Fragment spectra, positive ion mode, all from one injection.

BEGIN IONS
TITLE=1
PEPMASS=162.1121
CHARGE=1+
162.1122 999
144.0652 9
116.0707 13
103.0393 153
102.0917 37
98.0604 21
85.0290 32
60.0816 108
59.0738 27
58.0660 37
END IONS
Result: The ion is C7H16NO3+. Estimated probability 1.00. tR 1.8 min.
Peak assignments: 58.0660: C3H8N+; 60.0816: C3H10N+; 85.0290: C4H5O2+ (C3H11NO lost); 98.0604: C5H8NO+ (C2H8O2 lost); 102.0917: C5H12NO+ (C2H4O2 lost); 103.0393: C4H7O3+ (C3H9N lost); 116.0707: C5H10NO2+ (C2H6O lost); 162.1122: C7H16NO3+ precursor

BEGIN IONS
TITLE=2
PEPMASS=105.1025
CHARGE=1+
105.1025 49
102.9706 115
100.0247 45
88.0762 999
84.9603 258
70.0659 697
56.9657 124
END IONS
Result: Ion C4H13N2O+, likely [M+H]+ of C4H12N2O; structure open. Estimated probability 0.95. tR 1.6 min.
Peak assignments: 70.0659: C4H8N+ (H2O + NH3 lost); 88.0762: C4H10NO+ (NH3 lost); 105.1025: C4H13N2O+ precursor
Structure candidates for C4H12N2O [M+H]+, most likely first: Aminoethylethanolamine, NCCNCCO 0.49; 3-(aminomethylamino)propan-1-ol, NCNCCCO 0.05; N-(2-amino-2-methylpropyl)hydroxylamine, CC(C)(N)CNO 0.04; something else 0.42

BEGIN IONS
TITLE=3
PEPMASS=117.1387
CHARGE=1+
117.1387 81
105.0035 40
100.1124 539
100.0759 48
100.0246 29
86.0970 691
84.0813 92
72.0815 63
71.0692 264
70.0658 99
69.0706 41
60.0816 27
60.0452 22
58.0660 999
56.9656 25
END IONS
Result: The ion is C6H17N2+. Estimated probability 1.00. tR 1.6 min.
Peak assignments: 58.0660: C3H8N+ (C3H9N lost); 72.0815: C4H10N+ (C2H7N lost); 86.0970: C5H12N+ (CH5N lost); 100.1124: C6H14N+ (NH3 lost); 117.1387: C6H17N2+ precursor

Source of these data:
Acquired on: Q Exactive
Study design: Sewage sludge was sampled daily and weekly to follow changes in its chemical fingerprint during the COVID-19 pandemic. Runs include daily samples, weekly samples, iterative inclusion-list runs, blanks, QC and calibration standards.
Material: sewage sludge
Method: iterative inclusion list acquisition
Dataset: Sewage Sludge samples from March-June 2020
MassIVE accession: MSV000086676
